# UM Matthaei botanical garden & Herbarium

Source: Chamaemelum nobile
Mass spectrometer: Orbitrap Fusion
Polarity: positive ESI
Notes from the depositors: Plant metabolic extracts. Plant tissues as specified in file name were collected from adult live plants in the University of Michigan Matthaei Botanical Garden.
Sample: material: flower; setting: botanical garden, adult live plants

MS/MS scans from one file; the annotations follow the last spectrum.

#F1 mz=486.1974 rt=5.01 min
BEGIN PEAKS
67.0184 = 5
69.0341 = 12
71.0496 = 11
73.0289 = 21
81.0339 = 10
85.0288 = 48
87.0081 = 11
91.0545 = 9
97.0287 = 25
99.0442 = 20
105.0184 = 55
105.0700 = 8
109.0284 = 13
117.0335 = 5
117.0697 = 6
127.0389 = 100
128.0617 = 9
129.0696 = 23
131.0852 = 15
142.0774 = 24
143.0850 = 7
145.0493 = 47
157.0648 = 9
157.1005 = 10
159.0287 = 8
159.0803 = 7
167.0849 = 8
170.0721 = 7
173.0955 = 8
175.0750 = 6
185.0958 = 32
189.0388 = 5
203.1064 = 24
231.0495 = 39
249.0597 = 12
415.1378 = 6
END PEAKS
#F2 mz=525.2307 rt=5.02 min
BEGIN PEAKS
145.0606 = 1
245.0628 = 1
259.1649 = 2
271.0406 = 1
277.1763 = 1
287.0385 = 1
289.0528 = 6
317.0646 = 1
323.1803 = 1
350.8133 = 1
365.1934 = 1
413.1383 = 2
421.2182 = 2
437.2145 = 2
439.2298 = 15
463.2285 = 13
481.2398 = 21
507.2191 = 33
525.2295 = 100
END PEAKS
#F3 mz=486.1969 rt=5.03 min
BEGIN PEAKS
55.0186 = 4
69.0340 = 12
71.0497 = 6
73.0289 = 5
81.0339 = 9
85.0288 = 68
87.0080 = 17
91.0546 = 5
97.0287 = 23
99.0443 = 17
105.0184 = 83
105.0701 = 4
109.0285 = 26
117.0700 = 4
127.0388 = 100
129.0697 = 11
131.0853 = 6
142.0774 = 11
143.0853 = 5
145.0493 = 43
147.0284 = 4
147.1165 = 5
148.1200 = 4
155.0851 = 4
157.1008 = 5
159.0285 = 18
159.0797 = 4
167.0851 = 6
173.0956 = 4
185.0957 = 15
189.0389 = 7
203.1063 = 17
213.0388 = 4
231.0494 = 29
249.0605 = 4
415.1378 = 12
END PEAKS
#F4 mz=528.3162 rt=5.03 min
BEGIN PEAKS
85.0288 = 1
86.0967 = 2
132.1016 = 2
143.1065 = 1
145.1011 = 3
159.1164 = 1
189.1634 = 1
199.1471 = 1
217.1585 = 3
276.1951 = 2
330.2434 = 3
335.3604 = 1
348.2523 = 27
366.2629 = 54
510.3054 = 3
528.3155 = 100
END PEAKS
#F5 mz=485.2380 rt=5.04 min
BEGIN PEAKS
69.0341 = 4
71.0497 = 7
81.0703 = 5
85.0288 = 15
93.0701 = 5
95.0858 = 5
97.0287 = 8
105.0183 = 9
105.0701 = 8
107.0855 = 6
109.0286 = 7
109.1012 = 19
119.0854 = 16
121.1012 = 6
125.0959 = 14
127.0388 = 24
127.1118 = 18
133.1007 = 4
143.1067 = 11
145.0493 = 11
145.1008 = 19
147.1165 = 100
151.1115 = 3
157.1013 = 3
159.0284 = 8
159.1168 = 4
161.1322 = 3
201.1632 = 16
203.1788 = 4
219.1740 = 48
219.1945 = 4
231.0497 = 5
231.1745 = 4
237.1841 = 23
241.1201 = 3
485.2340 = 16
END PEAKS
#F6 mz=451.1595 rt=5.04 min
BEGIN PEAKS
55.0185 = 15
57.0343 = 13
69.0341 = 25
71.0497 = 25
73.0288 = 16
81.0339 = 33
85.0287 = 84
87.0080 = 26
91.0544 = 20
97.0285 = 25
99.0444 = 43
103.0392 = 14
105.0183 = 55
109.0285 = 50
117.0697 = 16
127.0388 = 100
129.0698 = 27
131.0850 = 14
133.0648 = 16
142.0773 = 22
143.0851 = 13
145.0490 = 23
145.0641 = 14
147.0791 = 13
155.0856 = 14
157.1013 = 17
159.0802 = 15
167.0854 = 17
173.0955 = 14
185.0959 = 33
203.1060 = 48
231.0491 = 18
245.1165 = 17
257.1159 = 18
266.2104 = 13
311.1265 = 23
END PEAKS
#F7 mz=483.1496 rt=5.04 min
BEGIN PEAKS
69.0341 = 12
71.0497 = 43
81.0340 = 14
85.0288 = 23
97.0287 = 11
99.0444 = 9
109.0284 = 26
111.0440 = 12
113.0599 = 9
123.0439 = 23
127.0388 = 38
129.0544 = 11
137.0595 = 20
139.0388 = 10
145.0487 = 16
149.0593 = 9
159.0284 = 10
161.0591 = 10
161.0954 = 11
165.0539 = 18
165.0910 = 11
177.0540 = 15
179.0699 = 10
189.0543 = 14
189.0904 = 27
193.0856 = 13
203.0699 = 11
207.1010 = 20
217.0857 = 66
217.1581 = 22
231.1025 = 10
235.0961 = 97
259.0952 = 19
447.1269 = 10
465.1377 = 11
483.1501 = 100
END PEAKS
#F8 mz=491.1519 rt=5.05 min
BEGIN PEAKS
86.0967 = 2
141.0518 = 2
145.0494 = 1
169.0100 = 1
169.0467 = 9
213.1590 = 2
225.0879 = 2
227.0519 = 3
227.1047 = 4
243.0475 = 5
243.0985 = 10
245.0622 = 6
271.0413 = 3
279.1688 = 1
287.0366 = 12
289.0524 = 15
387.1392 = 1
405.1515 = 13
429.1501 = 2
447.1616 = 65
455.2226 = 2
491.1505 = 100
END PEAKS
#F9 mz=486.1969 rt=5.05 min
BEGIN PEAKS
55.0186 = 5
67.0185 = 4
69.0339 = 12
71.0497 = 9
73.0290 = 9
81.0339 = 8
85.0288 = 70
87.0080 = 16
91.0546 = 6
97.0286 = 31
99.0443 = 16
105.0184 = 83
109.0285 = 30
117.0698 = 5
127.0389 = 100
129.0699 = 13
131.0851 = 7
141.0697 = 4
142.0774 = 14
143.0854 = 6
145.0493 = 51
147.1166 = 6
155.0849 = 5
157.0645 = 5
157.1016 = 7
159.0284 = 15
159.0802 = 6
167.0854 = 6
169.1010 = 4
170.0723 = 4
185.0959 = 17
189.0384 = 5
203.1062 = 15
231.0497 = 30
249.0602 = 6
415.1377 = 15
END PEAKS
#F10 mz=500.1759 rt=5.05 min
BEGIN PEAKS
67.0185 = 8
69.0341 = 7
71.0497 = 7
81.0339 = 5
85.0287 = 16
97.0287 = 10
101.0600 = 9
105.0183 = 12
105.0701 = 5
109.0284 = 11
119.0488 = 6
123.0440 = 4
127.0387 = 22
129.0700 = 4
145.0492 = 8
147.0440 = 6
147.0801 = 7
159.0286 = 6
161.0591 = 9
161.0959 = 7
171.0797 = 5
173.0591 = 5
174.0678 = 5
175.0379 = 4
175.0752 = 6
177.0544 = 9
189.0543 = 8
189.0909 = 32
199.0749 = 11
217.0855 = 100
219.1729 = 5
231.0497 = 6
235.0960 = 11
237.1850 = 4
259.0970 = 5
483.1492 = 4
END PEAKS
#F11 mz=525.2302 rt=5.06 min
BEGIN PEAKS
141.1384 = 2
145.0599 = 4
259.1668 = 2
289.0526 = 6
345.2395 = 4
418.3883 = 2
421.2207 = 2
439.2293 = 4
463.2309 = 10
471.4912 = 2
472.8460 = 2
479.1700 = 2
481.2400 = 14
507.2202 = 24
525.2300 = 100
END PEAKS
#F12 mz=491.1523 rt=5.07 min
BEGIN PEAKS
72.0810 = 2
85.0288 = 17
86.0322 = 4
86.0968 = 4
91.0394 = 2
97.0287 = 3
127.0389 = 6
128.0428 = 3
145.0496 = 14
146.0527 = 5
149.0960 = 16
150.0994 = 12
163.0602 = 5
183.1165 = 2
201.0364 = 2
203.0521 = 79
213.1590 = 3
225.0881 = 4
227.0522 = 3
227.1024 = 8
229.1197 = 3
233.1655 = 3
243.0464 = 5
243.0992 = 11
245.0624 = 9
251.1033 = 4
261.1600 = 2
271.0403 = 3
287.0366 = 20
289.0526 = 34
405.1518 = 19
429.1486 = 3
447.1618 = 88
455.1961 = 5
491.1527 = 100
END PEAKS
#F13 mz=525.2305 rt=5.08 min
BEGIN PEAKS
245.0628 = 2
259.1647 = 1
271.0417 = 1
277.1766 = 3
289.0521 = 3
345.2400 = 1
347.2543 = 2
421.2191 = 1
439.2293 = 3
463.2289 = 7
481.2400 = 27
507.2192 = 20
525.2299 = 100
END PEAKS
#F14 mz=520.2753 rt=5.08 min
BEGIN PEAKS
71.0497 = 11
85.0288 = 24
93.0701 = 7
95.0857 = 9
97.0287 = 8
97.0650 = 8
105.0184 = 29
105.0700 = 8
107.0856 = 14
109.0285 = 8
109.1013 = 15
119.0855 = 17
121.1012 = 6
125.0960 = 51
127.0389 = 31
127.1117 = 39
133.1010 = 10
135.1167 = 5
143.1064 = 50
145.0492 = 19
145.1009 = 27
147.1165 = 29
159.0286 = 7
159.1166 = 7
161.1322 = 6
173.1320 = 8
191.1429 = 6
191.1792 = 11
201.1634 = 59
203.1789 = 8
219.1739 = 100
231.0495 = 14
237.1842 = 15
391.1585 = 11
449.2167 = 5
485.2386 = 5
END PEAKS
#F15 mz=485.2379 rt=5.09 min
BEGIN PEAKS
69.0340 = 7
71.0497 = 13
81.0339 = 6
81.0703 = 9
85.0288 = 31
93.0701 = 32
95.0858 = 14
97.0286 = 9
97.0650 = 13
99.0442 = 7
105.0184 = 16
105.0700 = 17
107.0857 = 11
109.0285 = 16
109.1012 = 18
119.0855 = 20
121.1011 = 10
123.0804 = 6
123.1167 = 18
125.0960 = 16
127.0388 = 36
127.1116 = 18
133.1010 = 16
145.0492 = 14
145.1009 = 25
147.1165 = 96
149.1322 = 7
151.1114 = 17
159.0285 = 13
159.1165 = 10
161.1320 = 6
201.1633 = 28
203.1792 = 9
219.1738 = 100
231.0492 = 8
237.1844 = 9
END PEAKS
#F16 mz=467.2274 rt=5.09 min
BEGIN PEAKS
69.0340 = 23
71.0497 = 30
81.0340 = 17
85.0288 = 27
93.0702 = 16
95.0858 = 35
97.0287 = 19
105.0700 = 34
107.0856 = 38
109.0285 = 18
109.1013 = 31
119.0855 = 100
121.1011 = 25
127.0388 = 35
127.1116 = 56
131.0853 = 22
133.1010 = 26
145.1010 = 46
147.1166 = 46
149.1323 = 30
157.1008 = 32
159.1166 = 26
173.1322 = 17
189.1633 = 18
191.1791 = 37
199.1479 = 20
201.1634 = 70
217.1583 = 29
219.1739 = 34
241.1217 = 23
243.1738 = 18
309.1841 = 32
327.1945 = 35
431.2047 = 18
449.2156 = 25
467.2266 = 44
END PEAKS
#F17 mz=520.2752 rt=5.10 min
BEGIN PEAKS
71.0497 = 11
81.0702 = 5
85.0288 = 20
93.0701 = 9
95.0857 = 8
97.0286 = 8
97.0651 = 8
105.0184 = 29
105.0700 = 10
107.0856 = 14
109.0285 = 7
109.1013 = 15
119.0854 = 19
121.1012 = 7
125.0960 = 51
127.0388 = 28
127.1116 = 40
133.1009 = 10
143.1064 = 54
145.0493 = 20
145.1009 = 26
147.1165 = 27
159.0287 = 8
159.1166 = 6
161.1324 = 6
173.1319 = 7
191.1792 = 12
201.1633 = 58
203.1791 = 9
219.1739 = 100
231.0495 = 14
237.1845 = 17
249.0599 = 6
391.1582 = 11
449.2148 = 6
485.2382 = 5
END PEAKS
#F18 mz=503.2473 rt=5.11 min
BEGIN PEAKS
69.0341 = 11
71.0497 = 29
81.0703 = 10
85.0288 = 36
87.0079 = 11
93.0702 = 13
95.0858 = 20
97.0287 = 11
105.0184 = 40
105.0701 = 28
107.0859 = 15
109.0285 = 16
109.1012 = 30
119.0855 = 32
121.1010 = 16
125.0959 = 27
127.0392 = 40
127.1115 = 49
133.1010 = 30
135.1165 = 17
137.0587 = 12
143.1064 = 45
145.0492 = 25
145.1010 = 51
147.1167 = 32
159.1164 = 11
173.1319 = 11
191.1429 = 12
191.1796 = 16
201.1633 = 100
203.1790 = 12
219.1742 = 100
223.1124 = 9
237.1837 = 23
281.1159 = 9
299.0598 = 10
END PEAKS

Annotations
F1 (486.1974): Likely formula C22H28O11 ([M+NH4]+, ion C22H32NO11+).
Annotated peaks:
67.0184: C4H3O+
69.0341: C4H5O+
71.0496: C4H7O+
73.0289: C3H5O2+
81.0339: C5H5O+
85.0288: C4H5O2+
87.0081: C3H3O3+
91.0545: C7H7+
97.0287: C5H5O2+
99.0442: C5H7O2+
105.0184: C3H5O4+
105.0700: C8H9+
109.0284: C6H5O2+
117.0335: C8H5O+
117.0697: C9H9+
127.0389: C6H7O3+
129.0696: C10H9+
131.0852: C10H11+
142.0774: C11H10+•
143.0850: C11H11+
145.0493: C6H9O4+
157.0648: C11H9O+
157.1005: C12H13+
159.0287: C6H7O5+
159.0803: C11H11O+
167.0849: C13H11+
173.0955: C12H13O+
175.0750: C11H11O2+
185.0958: C13H13O+
189.0388: C7H9O6+
203.1064: C13H15O2+
231.0495: C9H11O7+
249.0597: C9H13O8+
415.1378: C22H23O8+
F2 (525.2307): Likely formula C24H38O11 ([M+Na]+, ion C24H38NaO11+).
Annotated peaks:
289.0528: C9H14NaO9+
421.2182: C21H34NaO7+
437.2145: C21H34NaO8+
439.2298: C21H36NaO8+
463.2285: C23H36NaO8+
481.2398: C23H38NaO9+
507.2191: C24H36NaO10+
525.2295: precursor
F3 (486.1969): Likely formula C22H28O11 ([M+NH4]+, ion C22H32NO11+).
Annotated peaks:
69.0340: C4H5O+
71.0497: C4H7O+
73.0289: C3H5O2+
81.0339: C5H5O+
85.0288: C4H5O2+
87.0080: C3H3O3+
91.0546: C7H7+
97.0287: C5H5O2+
99.0443: C5H7O2+
105.0184: C3H5O4+
109.0285: C6H5O2+
127.0388: C6H7O3+
129.0697: C10H9+
131.0853: C10H11+
142.0774: C11H10+•
143.0853: C11H11+
145.0493: C6H9O4+
147.1165: C11H15+
155.0851: C12H11+
157.1008: C12H13+
159.0285: C6H7O5+
159.0797: C11H11O+
167.0851: C13H11+
173.0956: C12H13O+
185.0957: C13H13O+
189.0389: C7H9O6+
203.1063: C13H15O2+
213.0388: C9H9O6+
231.0494: C9H11O7+
249.0605: C9H13O8+
415.1378: C22H23O8+
F4 (528.3162): Likely formula C27H45NO9 ([M+H]+, ion C27H46NO9+).
Annotated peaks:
86.0967: C5H12N+
132.1016: C6H14NO2+
145.1011: C11H13+
217.1585: C15H21O+
330.2434: C21H32NO2+
348.2523: C21H34NO3+
366.2629: C21H36NO4+
510.3054: C27H44NO8+
528.3155: precursor
F5 (485.2380): The ion is C24H37O10+.
Annotated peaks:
71.0497: C4H7O+
81.0703: C6H9+
85.0288: C4H5O2+
93.0701: C7H9+
95.0858: C7H11+
97.0287: C5H5O2+
105.0183: C3H5O4+
105.0701: C8H9+
107.0855: C8H11+
109.0286: C6H5O2+
109.1012: C8H13+
119.0854: C9H11+
121.1012: C9H13+
125.0959: C8H13O+
127.0388: C6H7O3+
127.1118: C8H15O+
133.1007: C10H13+
143.1067: C8H15O2+
145.0493: C6H9O4+
145.1008: C11H13+
147.1165: C11H15+
159.0284: C6H7O5+
159.1168: C12H15+
201.1632: C15H21+
203.1788: C15H23+
219.1740: C15H23O+
231.0497: C9H11O7+
231.1745: C16H23O+
237.1841: C15H25O2+
485.2340: precursor
F6 (451.1595): Tentative composition C22H27O10+.
Annotated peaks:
55.0185: C3H3O+
57.0343: C3H5O+
69.0341: C4H5O+
71.0497: C4H7O+
73.0288: C3H5O2+
81.0339: C5H5O+
85.0287: C4H5O2+
87.0080: C3H3O3+
91.0544: C7H7+
97.0285: C5H5O2+
99.0444: C5H7O2+
103.0392: C4H7O3+
105.0183: C3H5O4+
109.0285: C6H5O2+
117.0697: C9H9+
127.0388: C6H7O3+
129.0698: C10H9+
131.0850: C10H11+
133.0648: C9H9O+
142.0773: C11H10+•
143.0851: C11H11+
145.0490: C6H9O4+
145.0641: C10H9O+
155.0856: C12H11+
157.1013: C12H13+
159.0802: C11H11O+
167.0854: C13H11+
173.0955: C12H13O+
185.0959: C13H13O+
203.1060: C13H15O2+
231.0491: C9H11O7+
245.1165: C15H17O3+
311.1265: C19H19O4+
F7 (483.1496): Likely formula C22H26O12 ([M+H]+, ion C22H27O12+).
Annotated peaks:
69.0341: C4H5O+
71.0497: C4H7O+
81.0340: C5H5O+
85.0288: C4H5O2+
97.0287: C5H5O2+
99.0444: C5H7O2+
109.0284: C6H5O2+
111.0440: C6H7O2+
113.0599: C6H9O2+
123.0439: C7H7O2+
127.0388: C6H7O3+
129.0544: C6H9O3+
137.0595: C8H9O2+
139.0388: C7H7O3+
145.0487: C6H9O4+
149.0593: C9H9O2+
159.0284: C6H7O5+
161.0591: C10H9O2+
161.0954: C11H13O+
165.0539: C9H9O3+
165.0910: C10H13O2+
177.0540: C10H9O3+
179.0699: C10H11O3+
189.0543: C11H9O3+
189.0904: C12H13O2+
193.0856: C11H13O3+
203.0699: C12H11O3+
207.1010: C12H15O3+
217.0857: C13H13O3+
217.1581: C15H21O+
231.1025: C14H15O3+
235.0961: C13H15O4+
447.1269: C22H23O10+
465.1377: C22H25O11+
483.1501: precursor
F8 (491.1519): Likely formula C22H28O11 ([M+Na]+, ion C22H28NaO11+).
Annotated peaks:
169.0467: C6H10NaO4+
227.1047: C13H16NaO2+
243.0475: C8H12NaO7+
243.0985: C13H16NaO3+
245.0622: C8H14NaO7+
271.0413: C9H12NaO8+
287.0366: C9H12NaO9+
289.0524: C9H14NaO9+
405.1515: C19H26NaO8+
447.1616: C21H28NaO9+
491.1505: precursor
F9 (486.1969): Likely formula C22H28O11 ([M+NH4]+, ion C22H32NO11+).
Annotated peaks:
55.0186: C3H3O+
67.0185: C4H3O+
69.0339: C4H5O+
71.0497: C4H7O+
73.0290: C3H5O2+
81.0339: C5H5O+
85.0288: C4H5O2+
87.0080: C3H3O3+
91.0546: C7H7+
97.0286: C5H5O2+
99.0443: C5H7O2+
105.0184: C3H5O4+
109.0285: C6H5O2+
117.0698: C9H9+
127.0389: C6H7O3+
129.0699: C10H9+
131.0851: C10H11+
141.0697: C11H9+
142.0774: C11H10+•
143.0854: C11H11+
145.0493: C6H9O4+
147.1166: C11H15+
155.0849: C12H11+
157.0645: C11H9O+
157.1016: C12H13+
159.0284: C6H7O5+
159.0802: C11H11O+
167.0854: C13H11+
169.1010: C13H13+
185.0959: C13H13O+
203.1062: C13H15O2+
231.0497: C9H11O7+
249.0602: C9H13O8+
415.1377: C22H23O8+
F10 (500.1759): Likely formula C22H26O12 ([M+NH4]+, ion C22H30NO12+).
Annotated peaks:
67.0185: C4H3O+
69.0341: C4H5O+
71.0497: C4H7O+
81.0339: C5H5O+
85.0287: C4H5O2+
97.0287: C5H5O2+
101.0600: C5H9O2+
105.0183: C3H5O4+
105.0701: C8H9+
109.0284: C6H5O2+
119.0488: C8H7O+
127.0387: C6H7O3+
145.0492: C6H9O4+
147.0440: C9H7O2+
147.0801: C10H11O+
159.0286: C6H7O5+
161.0591: C10H9O2+
161.0959: C11H13O+
171.0797: C12H11O+
173.0591: C11H9O2+
175.0752: C11H11O2+
177.0544: C10H9O3+
189.0543: C11H9O3+
189.0909: C12H13O2+
199.0749: C13H11O2+
217.0855: C13H13O3+
231.0497: C9H11O7+
235.0960: C13H15O4+
259.0970: C15H15O4+
483.1492: C22H27O12+
F11 (525.2302): Likely formula C24H38O11 ([M+Na]+, ion C24H38NaO11+).
Annotated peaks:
259.1668: C15H24NaO2+
289.0526: C9H14NaO9+
345.2395: C20H34NaO3+
439.2293: C21H36NaO8+
463.2309: C23H36NaO8+
481.2400: C23H38NaO9+
507.2202: C24H36NaO10+
525.2300: precursor
F12 (491.1523): Likely formula C22H28O11 ([M+Na]+, ion C22H28NaO11+).
Annotated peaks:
85.0288: C4H5O2+
127.0389: C6H7O3+
145.0496: C6H9O4+
149.0960: C10H13O+
163.0602: C6H11O5+
203.0521: C6H12NaO6+
225.0881: C13H14NaO2+
243.0992: C13H16NaO3+
245.0624: C8H14NaO7+
251.1033: C15H16NaO2+
287.0366: C9H12NaO9+
289.0526: C9H14NaO9+
405.1518: C19H26NaO8+
447.1618: C21H28NaO9+
491.1527: precursor
F13 (525.2305): Likely formula C24H38O11 ([M+Na]+, ion C24H38NaO11+).
Annotated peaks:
245.0628: C8H14NaO7+
271.0417: C9H12NaO8+
277.1766: C15H26NaO3+
289.0521: C9H14NaO9+
347.2543: C20H36NaO3+
421.2191: C21H34NaO7+
439.2293: C21H36NaO8+
463.2289: C23H36NaO8+
481.2400: C23H38NaO9+
507.2192: C24H36NaO10+
525.2299: precursor
F14 (520.2753): Likely formula C24H38O11 ([M+NH4]+, ion C24H42NO11+).
Annotated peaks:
71.0497: C4H7O+
85.0288: C4H5O2+
93.0701: C7H9+
95.0857: C7H11+
97.0287: C5H5O2+
97.0650: C6H9O+
105.0184: C3H5O4+
105.0700: C8H9+
107.0856: C8H11+
109.0285: C6H5O2+
109.1013: C8H13+
119.0855: C9H11+
121.1012: C9H13+
125.0960: C8H13O+
127.0389: C6H7O3+
127.1117: C8H15O+
133.1010: C10H13+
135.1167: C10H15+
143.1064: C8H15O2+
145.0492: C6H9O4+
145.1009: C11H13+
147.1165: C11H15+
159.0286: C6H7O5+
159.1166: C12H15+
161.1322: C12H17+
173.1320: C13H17+
191.1429: C13H19O+
191.1792: C14H23+
201.1634: C15H21+
203.1789: C15H23+
219.1739: C15H23O+
231.0495: C9H11O7+
237.1842: C15H25O2+
391.1585: C17H27O10+
449.2167: C24H33O8+
485.2386: C24H37O10+
F15 (485.2379): The ion is C24H37O10+.
Annotated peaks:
69.0340: C4H5O+
71.0497: C4H7O+
81.0339: C5H5O+
81.0703: C6H9+
85.0288: C4H5O2+
93.0701: C7H9+
95.0858: C7H11+
97.0286: C5H5O2+
97.0650: C6H9O+
99.0442: C5H7O2+
105.0184: C3H5O4+
105.0700: C8H9+
107.0857: C8H11+
109.0285: C6H5O2+
109.1012: C8H13+
119.0855: C9H11+
121.1011: C9H13+
123.0804: C8H11O+
123.1167: C9H15+
125.0960: C8H13O+
127.0388: C6H7O3+
127.1116: C8H15O+
133.1010: C10H13+
145.0492: C6H9O4+
145.1009: C11H13+
147.1165: C11H15+
149.1322: C11H17+
151.1114: C10H15O+
159.0285: C6H7O5+
159.1165: C12H15+
161.1320: C12H17+
201.1633: C15H21+
203.1792: C15H23+
219.1738: C15H23O+
231.0492: C9H11O7+
237.1844: C15H25O2+
F16 (467.2274): Tentative composition C24H35O9+.
Annotated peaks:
69.0340: C4H5O+
71.0497: C4H7O+
81.0340: C5H5O+
85.0288: C4H5O2+
93.0702: C7H9+
95.0858: C7H11+
97.0287: C5H5O2+
105.0700: C8H9+
107.0856: C8H11+
109.0285: C6H5O2+
109.1013: C8H13+
119.0855: C9H11+
121.1011: C9H13+
127.0388: C6H7O3+
127.1116: C8H15O+
131.0853: C10H11+
133.1010: C10H13+
145.1010: C11H13+
147.1166: C11H15+
149.1323: C11H17+
157.1008: C12H13+
159.1166: C12H15+
173.1322: C13H17+
189.1633: C14H21+
191.1791: C14H23+
199.1479: C15H19+
201.1634: C15H21+
217.1583: C15H21O+
219.1739: C15H23O+
241.1217: C16H17O2+
243.1738: C17H23O+
309.1841: C21H25O2+
327.1945: C21H27O3+
431.2047: C24H31O7+
449.2156: C24H33O8+
467.2266: precursor
F17 (520.2752): Likely formula C24H38O11 ([M+NH4]+, ion C24H42NO11+).
Annotated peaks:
71.0497: C4H7O+
81.0702: C6H9+
85.0288: C4H5O2+
93.0701: C7H9+
95.0857: C7H11+
97.0286: C5H5O2+
97.0651: C6H9O+
105.0184: C3H5O4+
105.0700: C8H9+
107.0856: C8H11+
109.0285: C6H5O2+
109.1013: C8H13+
119.0854: C9H11+
121.1012: C9H13+
125.0960: C8H13O+
127.0388: C6H7O3+
127.1116: C8H15O+
133.1009: C10H13+
143.1064: C8H15O2+
145.0493: C6H9O4+
145.1009: C11H13+
147.1165: C11H15+
159.0287: C6H7O5+
159.1166: C12H15+
161.1324: C12H17+
173.1319: C13H17+
191.1792: C14H23+
201.1633: C15H21+
203.1791: C15H23+
219.1739: C15H23O+
231.0495: C9H11O7+
237.1845: C15H25O2+
249.0599: C9H13O8+
485.2382: C24H37O10+
F18 (503.2473): The ion is C24H39O11+.
Annotated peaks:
69.0341: C4H5O+
71.0497: C4H7O+
81.0703: C6H9+
85.0288: C4H5O2+
87.0079: C3H3O3+
93.0702: C7H9+
95.0858: C7H11+
97.0287: C5H5O2+
105.0184: C3H5O4+
105.0701: C8H9+
107.0859: C8H11+
109.0285: C6H5O2+
109.1012: C8H13+
119.0855: C9H11+
121.1010: C9H13+
125.0959: C8H13O+
127.0392: C6H7O3+
127.1115: C8H15O+
133.1010: C10H13+
135.1165: C10H15+
143.1064: C8H15O2+
145.0492: C6H9O4+
145.1010: C11H13+
147.1167: C11H15+
159.1164: C12H15+
173.1319: C13H17+
191.1429: C13H19O+
191.1796: C14H23+
201.1633: C15H21+
203.1790: C15H23+
219.1742: C15H23O+
223.1124: C16H15O+
299.0598: C9H15O11+
